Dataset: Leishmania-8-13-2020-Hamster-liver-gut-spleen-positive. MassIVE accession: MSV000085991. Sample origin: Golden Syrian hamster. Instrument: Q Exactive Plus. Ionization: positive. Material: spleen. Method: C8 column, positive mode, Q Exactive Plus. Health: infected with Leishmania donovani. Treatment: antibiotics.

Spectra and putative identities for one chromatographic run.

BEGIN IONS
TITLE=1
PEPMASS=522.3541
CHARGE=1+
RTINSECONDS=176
184.0733 100 C5H15NO4P+
104.1073 40 C5H14NO+
86.0969 33 C5H12N+
522.3549 21 C26H53NO7P+ (precursor)
124.9999 21 C2H6O4P+
60.0815 9 C3H10N+
504.3438 4
71.0735 3
98.9845 3
69.0705 1
55.0549 1
END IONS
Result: LPC 18:1, C26H52NO7P, [M+H]+; lysophosphatidylcholine by its class-specific fragments.

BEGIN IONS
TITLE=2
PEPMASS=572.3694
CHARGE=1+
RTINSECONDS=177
184.0733 100 C5H15NO4P+
86.0969 35 C5H12N+
124.9999 23 C2H6O4P+
104.1073 16 C5H14NO+
60.0815 8 C3H10N+
572.3702 7 C30H55NO7P+ (precursor)
71.0735 3
98.9845 3
554.3600 2
END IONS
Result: lysophosphatidylcholine; LPC 22:4; C30H54NO7P; [M+H]+. Double-bond position and branching are not determined.

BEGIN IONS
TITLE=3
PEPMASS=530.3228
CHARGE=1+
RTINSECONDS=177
389.3056 100 C25H41O3+ (loss of C2H8NO4P)
67.0548 29 C5H7+
81.0704 25 C6H9+
91.0546 22 C7H7+
79.0547 20 C6H7+
93.0702 19 C7H9+
95.0859 16 C7H11+
105.0702 13 C8H9+
57.0342 12 C3H5O+
103.0393 12 C4H7O3+
69.0705 11 C5H9+
119.0856 10 C9H11+
55.0550 10 C4H7+
107.0858 10 C8H11+
121.1013 6 C9H13+
133.1012 5 C10H13+
109.1013 5 C8H13+
131.0856 4 C10H11+
END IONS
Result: lysophosphatidylethanolamine; LPE 22:4; C27H48NO7P; [M+H]+. The chain is known only by its carbons and double bonds.

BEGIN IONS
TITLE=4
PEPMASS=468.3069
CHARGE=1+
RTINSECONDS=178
327.2888 100 C20H39O3+ (loss of C2H8NO4P)
184.0733 30 C5H15NO4P+
104.1073 28 C5H14NO+
62.0607 26 C2H8NO+
57.0706 20 C4H9+
71.0861 14 C5H11+
86.0969 13 C5H12N+
468.3018 11
452.0706 11
453.0777 11
296.2944 10 C19H38NO+ (loss of C3H9O6P)
85.1016 9 C6H13+
466.0850 9
124.9999 8 C2H6O4P+
95.0859 7 C7H11+
98.9846 7 H4O4P+
450.2956 7
407.2549 7 C20H40O6P+ (loss of C2H7NO)
END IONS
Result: Ion formula C22H47NO7P+; adduct and structure open. Class: Glycerophospholipids. (p = 1.00)

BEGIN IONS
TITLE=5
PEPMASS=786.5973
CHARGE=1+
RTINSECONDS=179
184.0733 100 C5H15NO4P+
86.0968 46 C5H12N+
110.0715 23
124.9999 20 C2H6O4P+
70.0657 17 C4H8N+
84.0812 16 C5H10N+
72.0813 11 C4H10N+
120.0809 9 C8H10N+
129.1022 9
60.0814 6 C3H10N+
136.0757 4
83.0609 4
98.9845 3
56.0502 3
71.0735 3
84.0448 3
93.0451 3
55.0550 2
END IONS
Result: Fragments are those of a phosphatidylcholine. Mass fits PC 36:2, C44H84NO8P, as [M+H]+. Sum composition; the individual chains are not resolved.

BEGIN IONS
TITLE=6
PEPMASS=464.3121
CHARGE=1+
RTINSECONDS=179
464.3134 100 C23H47NO6P+ (precursor)
292.2993 78 C20H38N+ (loss of C3H9O6P)
310.3098 54 C20H40NO+ (loss of C3H7O5P)
446.3024 42 C23H45NO5P+ (loss of H2O)
84.0812 23 C5H10N+
67.0548 15 C5H7+
81.0704 15 C6H9+
98.9845 14 H4O4P+
95.0859 14 C7H11+
55.0550 14 C4H7+
69.0705 10 C5H9+
155.0102 8 C3H8O5P+
56.0502 8 C3H6N+
70.0657 8 C4H8N+
390.2760 7 C20H41NO4P+ (loss of C3H6O2)
83.0859 6 C6H11+
58.0658 6 C3H8N+
82.0656 5 C5H8N+
END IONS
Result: C23H47NO6P+; most likely C23H46NO6P as [M+H]+. No structure assigned. Class: Glycerophospholipids. (p = 0.96).
Chance of each structure for C23H46NO6P [M+H]+: 0.13 CCCCCC=CCC=CCCCCCCCCNCCOP(=O)(O)OCC(O)CO (in silico); 0.87 something else

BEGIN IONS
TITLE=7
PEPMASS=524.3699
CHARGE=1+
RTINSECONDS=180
184.0733 100 C5H15NO4P+
104.1073 90 C5H14NO+
86.0969 49 C5H12N+
524.3710 41 C26H55NO7P+ (precursor)
124.9999 28 C2H6O4P+
60.0815 15 C3H10N+
506.3600 7 C26H53NO6P+ (loss of H2O)
71.0736 5
98.9845 3
57.0706 2
341.3044 1
71.0861 1
258.1100 1
58.0655 1
END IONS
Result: Level 3: LPC 18:0 | C26H54NO7P | [M+H]+.

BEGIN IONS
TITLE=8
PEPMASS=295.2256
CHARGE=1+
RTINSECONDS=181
277.2157 100 C18H29O2+ (loss of H2O)
67.0549 39 C5H7+
81.0704 37 C6H9+
81.0340 33 C5H5O+
93.0703 32 C7H9+
151.1117 30 C10H15O+ (loss of C8H16O2)
179.1429 30 C12H19O+ (loss of C6H12O2)
79.0548 29 C6H7+
69.0705 24 C5H9+
107.0858 23 C8H11+ (loss of C10H20O3)
95.0859 22 C7H11+
95.0495 19 C6H7O+
55.0550 17 C4H7+
71.0861 17 C5H11+
135.1168 16 C10H15+ (loss of C8H16O3)
105.0701 15 C8H9+ (loss of C10H22O3)
91.0547 15 C7H7+
99.0807 13 C6H11O+ (loss of C12H20O2)
END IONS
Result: Ion formula C18H31O3+; adduct and structure open. (p = 1.00)

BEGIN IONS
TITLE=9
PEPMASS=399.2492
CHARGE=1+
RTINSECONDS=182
199.0730 100 C6H16O5P+
57.0706 68 C4H9+
299.1614 62 C12H28O6P+ (loss of C6H12O)
101.0965 27 C6H13O+
55.0550 23 C4H7+
83.0860 21 C6H11+
98.9845 18 H4O4P+
399.2500 17 C18H40O7P+ (precursor)
143.0103 9 C2H8O5P+
59.0499 5 C3H7O+
125.0000 4 C2H6O4P+
225.0886 3 C8H18O5P+ (loss of C10H22O2)
142.1227 3
243.0984 3
296.2938 2
81.0702 2
184.0730 1
95.0858 1
END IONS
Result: Level 2: Tri(butoxyethyl)phosphate | C18H39O7P | [M+H]+ | O(CCOCCCC)P(=O)(OCCOCCCC)OCCOCCCC. Class: Organic phosphoric acids and derivatives.

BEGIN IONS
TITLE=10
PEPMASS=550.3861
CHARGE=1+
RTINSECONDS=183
184.0733 100 C5H15NO4P+
104.1073 71 C5H14NO+
86.0969 44 C5H12N+
550.3868 31 C28H57NO7P+ (precursor)
124.9999 25 C2H6O4P+
60.0815 13 C3H10N+
532.3762 5 C28H55NO6P+ (loss of H2O)
71.0736 5
98.9845 4
55.0550 2
69.0706 2
67.0549 2
95.0860 2
110.0714 2
56.0502 2
81.0703 2
83.0859 2
173.0813 1
END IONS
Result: Level 3: LPC 20:1 | C28H56NO7P | [M+H]+.

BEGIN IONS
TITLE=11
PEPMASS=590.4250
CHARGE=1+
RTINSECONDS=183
89.0601 100
133.0860 65
71.0861 45 C5H11+
291.2315 37 C19H31O2+
573.3992 36 C31H57O9+ (loss of NH3)
177.1122 31
121.0650 29 C8H9O+
57.0706 26 C4H9+
86.0969 24
85.1017 23 C6H13+
247.2055 18 C17H27O+
184.0733 18 C9H12O4+•
91.0546 17 C7H7+
110.0716 17
335.2579 16
447.2573 16
104.1074 14
165.0911 14 C10H13O2+
END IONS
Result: Ion formula C31H60NO9+; adduct and structure open. Class: Phenol ethers. (p = 1.00)

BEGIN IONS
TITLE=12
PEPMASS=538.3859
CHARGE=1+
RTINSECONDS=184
184.0733 100 C5H15NO4P+
104.1073 86 C5H14NO+
86.0969 47 C5H12N+
538.3875 37 C27H57NO7P+ (precursor)
124.9999 26 C2H6O4P+
60.0815 14 C3H10N+
520.3770 7 C27H55NO6P+ (loss of H2O)
71.0735 5
98.9845 4
57.0706 3
95.0858 2
71.0861 2
110.0714 1
81.0704 1
67.0548 1
58.0655 1
355.3204 1
69.0704 1
END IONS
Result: Fragments are those of a lysophosphatidylcholine. Mass fits LPC 19:0, C27H56NO7P, as [M+H]+.

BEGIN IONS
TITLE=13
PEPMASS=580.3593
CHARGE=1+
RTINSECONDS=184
439.3412 100 C26H47O5+ (loss of C2H8NO4P)
71.0497 49 C4H7O+
184.0733 33 C5H15NO4P+
57.0706 19 C4H9+
99.0444 16 C5H7O2+
71.0861 14 C5H11+
86.0969 12 C5H12N+
95.0860 10 C7H11+
81.0704 9 C6H9+
124.9997 7 C2H6O4P+
85.1016 7 C6H13+
67.0548 7 C5H7+
109.1014 5 C8H13+
69.0704 5 C5H9+
124.0759 5 C7H10NO+
392.2920 4 C20H43NO4P+ (loss of C8H12O5)
83.0860 4 C6H11+
55.0548 4 C4H7+
END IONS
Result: Ion formula C28H55NO9P+; adduct and structure open. Class: Glycerophospholipids. (p = 0.93)

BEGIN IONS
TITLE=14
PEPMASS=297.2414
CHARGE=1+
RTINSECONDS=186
279.2314 100 C18H31O2+ (loss of H2O)
81.0704 78 C6H9+
95.0859 74 C7H11+
67.0549 66 C5H7+
183.1379 58 C11H19O2+ (loss of C7H14O)
69.0705 45 C5H9+
109.1014 39 C8H13+ (loss of C10H20O3)
93.0702 37 C7H9+
71.0861 36 C5H11+
83.0860 35 C6H11+
55.0550 34 C4H7+
57.0706 32 C4H9+
107.0857 28 C8H11+ (loss of C10H22O3)
79.0548 25 C6H7+
261.2213 25 C18H29O+ (loss of 2 H2O)
121.1014 24 C9H13+ (loss of C9H20O3)
135.1169 24 C10H15+ (loss of C8H18O3)
97.1015 22 C7H13+
END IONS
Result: Ion formula C18H33O3+; adduct and structure open. (p = 1.00)

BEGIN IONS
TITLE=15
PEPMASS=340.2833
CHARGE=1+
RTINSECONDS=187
340.2847 100 C20H38NO3+ (precursor)
298.2737 21 C18H36NO2+ (loss of C2H2O)
60.0451 18 C2H6NO+
69.0705 16 C5H9+
280.2630 15 C18H34NO+ (loss of C2H4O2)
83.0860 11 C6H11+
81.0704 11 C6H9+
55.0550 11 C4H7+
95.0860 10 C7H11+
97.1017 8 C7H13+
142.1590 7 C9H20N+ (loss of C11H18O3)
67.0548 7 C5H7+
109.1015 6 C8H13+
57.0706 3 C4H9+
154.1227 3 C9H16NO+ (loss of C11H22O2)
133.1013 3 C10H13+
93.0704 3 C7H9+
263.2375 3 C18H31O+ (loss of C2H7NO2)
END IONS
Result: C20H38NO3+; most likely C20H37NO3 as [M+H]+. No structure assigned. Class: Fatty Acyls. (p = 0.79)

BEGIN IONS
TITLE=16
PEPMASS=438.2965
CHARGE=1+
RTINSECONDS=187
266.2838 100 C18H36N+ (loss of C3H9O6P)
438.2971 85 C21H45NO6P+ (precursor)
284.2942 50 C18H38NO+ (loss of C3H7O5P)
420.2866 35 C21H43NO5P+ (loss of H2O)
84.0813 26 C5H10N+
155.0103 10 C3H8O5P+
57.0706 9
55.0550 9
98.9846 9 H4O4P+
69.0705 8
56.0502 7
89.0601 6
364.2603 6 C18H39NO4P+ (loss of C3H6O2)
421.3527 6
239.1484 6
83.0860 6 C6H11+
58.0658 6
67.0548 6
END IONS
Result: [M+H]+ of C21H44NO6P. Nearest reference: LPE O-16:1; the fit is partial. Belongs to ether lysophosphatidylethanolamine.

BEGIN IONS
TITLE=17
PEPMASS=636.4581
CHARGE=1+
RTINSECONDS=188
184.0733 100 C5H15NO4P+
86.0968 70 C5H12N+
110.0715 50
70.0657 41 C4H8N+
84.0812 32 C5H10N+
72.0813 28 C4H10N+
120.0809 23 C8H10N+
124.9999 19 C2H6O4P+
129.1023 16
136.0758 12 C8H10NO+
56.0502 8 C3H6N+
83.0608 8
74.0606 8 C3H8NO+
55.0550 7 C4H7+
91.0546 6 C7H7+
84.0449 6 C4H6NO+
60.0451 6 C2H6NO+
93.0451 5
END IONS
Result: PC 25:0, C33H66NO8P, [M+H]+; phosphatidylcholine by its class-specific fragments.

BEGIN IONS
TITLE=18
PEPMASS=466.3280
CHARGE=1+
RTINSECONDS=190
294.3151 100 C20H40N+ (loss of C3H9O6P)
466.3291 84 C23H49NO6P+ (precursor)
312.3257 52 C20H42NO+ (loss of C3H7O5P)
448.3179 36 C23H47NO5P+ (loss of H2O)
84.0813 25 C5H10N+
62.0607 15 C2H8NO+
98.9846 15 H4O4P+
464.0702 14
69.0706 13 C5H9+
155.0104 12 C3H8O5P+
55.0549 9 C4H7+
83.0860 8 C6H11+
56.0502 8 C3H6N+
57.0706 7 C4H9+
425.2138 7
67.0548 7 C5H7+
81.0705 7 C6H9+
97.1016 6 C7H13+
END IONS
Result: C23H49NO6P+; most likely C23H48NO6P as [M+H]+. No structure assigned. Class: Glycerophospholipids. (p = 0.96)

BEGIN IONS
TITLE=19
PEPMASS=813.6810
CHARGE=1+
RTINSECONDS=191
184.0733 100 C5H15NO4P+
86.0968 30 C5H12N+
124.9999 20 C2H6O4P+
60.0815 6 C3H10N+
98.9845 3
71.0735 3
185.0769 3
110.0715 3
104.1072 2
70.0657 2
84.0812 2
72.0814 1
END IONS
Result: Lipid: SM 42:2;O2 (C47H93N2O6P, [M+H]+).

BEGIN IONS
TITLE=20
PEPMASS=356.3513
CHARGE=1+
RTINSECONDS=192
338.3412 100 C22H44NO+ (loss of H2O)
69.0705 31 C5H9+
83.0860 29 C6H11+
57.0706 27 C4H9+
321.3144 23 C22H41O+ (loss of H2O + NH3)
97.1016 19 C7H13+
95.0859 18 C7H11+
55.0550 16 C4H7+
71.0861 13 C5H11+
81.0704 12 C6H9+
303.3034 11
338.3770 9
93.0703 9 C7H9+
310.3090 8
111.1172 8 C8H15+
135.1170 8 C10H15+
121.1014 7 C9H13+
97.0651 6 C6H9O+
END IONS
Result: Ion formula C22H46NO2+; adduct and structure open. Class: Fatty Acyls. (p = 1.00)
